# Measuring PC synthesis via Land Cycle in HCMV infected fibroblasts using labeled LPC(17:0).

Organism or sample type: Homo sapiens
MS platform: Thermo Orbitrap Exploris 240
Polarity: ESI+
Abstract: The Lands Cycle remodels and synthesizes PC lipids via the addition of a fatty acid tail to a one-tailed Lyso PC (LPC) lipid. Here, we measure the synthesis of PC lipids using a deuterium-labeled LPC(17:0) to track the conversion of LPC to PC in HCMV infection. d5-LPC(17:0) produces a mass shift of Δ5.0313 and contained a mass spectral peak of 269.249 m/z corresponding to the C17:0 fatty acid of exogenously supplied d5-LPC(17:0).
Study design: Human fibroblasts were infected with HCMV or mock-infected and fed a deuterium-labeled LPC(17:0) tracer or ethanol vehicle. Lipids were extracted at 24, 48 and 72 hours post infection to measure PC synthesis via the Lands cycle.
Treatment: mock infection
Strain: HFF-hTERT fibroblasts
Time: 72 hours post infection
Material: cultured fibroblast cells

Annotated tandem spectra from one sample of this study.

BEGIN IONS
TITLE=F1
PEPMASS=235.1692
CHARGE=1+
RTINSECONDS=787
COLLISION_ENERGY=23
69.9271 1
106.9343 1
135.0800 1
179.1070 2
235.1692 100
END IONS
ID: Composition C15H23O2+; not identified further.

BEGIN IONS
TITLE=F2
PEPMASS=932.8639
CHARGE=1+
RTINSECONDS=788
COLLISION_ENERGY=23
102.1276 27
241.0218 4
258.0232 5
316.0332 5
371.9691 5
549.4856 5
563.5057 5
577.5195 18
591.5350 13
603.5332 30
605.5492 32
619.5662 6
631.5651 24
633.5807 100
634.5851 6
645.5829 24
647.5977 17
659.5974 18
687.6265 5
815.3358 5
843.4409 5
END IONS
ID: Composition C59H114NO6+; not identified further.

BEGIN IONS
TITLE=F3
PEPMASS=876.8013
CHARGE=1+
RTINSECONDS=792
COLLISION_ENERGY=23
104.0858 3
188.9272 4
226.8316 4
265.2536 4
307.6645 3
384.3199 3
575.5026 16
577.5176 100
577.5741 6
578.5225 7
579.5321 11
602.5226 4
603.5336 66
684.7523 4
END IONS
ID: triacylglycerol; TG 52:2; C55H102O6; [M+NH4]+.

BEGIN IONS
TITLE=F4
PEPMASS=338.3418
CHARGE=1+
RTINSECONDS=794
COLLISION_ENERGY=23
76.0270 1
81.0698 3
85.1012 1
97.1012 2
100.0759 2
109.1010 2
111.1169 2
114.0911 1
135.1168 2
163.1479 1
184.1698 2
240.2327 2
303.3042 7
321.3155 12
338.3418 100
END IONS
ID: Ion C22H44NO+, likely [M+H]+ of C22H43NO; structure open. Class: Fatty Acyls.

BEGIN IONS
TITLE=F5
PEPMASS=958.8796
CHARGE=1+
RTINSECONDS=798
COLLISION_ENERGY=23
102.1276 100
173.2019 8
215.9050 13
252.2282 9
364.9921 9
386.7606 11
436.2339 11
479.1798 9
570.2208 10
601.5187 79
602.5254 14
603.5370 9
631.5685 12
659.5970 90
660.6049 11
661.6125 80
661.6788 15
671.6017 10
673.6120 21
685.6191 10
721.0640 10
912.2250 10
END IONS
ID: Composition C61H116NO6+; not identified further. Class: Glycerolipids.

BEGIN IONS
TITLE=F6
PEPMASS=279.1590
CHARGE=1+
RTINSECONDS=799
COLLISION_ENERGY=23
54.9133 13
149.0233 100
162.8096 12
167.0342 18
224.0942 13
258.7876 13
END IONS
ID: Ion C16H23O4+, likely [M+H]+ of C16H22O4; structure open.
Ranked candidates for C16H22O4 [M+H]+: Dibutyl phthalate, CCCCOC(=O)c1ccccc1C(=O)OCCCC 18% | Octyl hydrogen phthalate, CCCCCCCCOC(=O)c1ccccc1C(=O)O 5% | Diisobutyl phthalate, CC(C)COC(=O)c1ccccc1C(=O)OCC(C)C 5% | not listed 72%

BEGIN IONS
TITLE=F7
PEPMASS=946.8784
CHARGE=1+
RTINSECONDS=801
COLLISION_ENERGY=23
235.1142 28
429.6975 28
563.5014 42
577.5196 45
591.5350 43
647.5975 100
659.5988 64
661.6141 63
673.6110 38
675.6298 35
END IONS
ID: Lipid: TG 57:2 (C60H112O6, [M+NH4]+).

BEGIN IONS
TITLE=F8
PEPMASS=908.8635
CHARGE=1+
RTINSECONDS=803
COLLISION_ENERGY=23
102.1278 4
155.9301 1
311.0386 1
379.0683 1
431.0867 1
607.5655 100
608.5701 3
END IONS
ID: [M+NH4]+ of TG 54:0, C57H110O6 (rule-based lipid annotation). Sum composition; the individual chains are not resolved.

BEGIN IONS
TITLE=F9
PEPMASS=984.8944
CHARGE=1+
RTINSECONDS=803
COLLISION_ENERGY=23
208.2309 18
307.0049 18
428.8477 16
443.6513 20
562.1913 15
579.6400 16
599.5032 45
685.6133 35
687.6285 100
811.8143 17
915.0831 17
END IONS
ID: Level 3: TG 60:4 | C63H114O6 | [M+NH4]+.

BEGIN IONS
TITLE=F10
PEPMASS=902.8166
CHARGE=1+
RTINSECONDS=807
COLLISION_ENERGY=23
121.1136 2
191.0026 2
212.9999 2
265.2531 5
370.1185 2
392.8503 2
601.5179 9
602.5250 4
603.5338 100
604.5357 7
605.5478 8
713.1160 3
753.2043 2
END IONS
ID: Level 3: TG 54:3 | C57H104O6 | [M+NH4]+.

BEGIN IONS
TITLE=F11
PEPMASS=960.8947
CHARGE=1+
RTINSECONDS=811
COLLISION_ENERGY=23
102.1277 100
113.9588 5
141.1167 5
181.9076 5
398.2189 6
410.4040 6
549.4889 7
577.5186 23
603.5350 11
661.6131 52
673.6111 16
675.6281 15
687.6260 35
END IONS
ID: Composition C61H118NO6+; not identified further. Class: Glycerolipids.

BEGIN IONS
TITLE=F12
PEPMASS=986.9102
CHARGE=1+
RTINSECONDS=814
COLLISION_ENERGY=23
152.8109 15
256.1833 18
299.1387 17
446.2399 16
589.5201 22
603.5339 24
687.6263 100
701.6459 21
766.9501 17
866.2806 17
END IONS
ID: [M+NH4]+ of TG 60:3, C63H116O6 (rule-based lipid annotation).
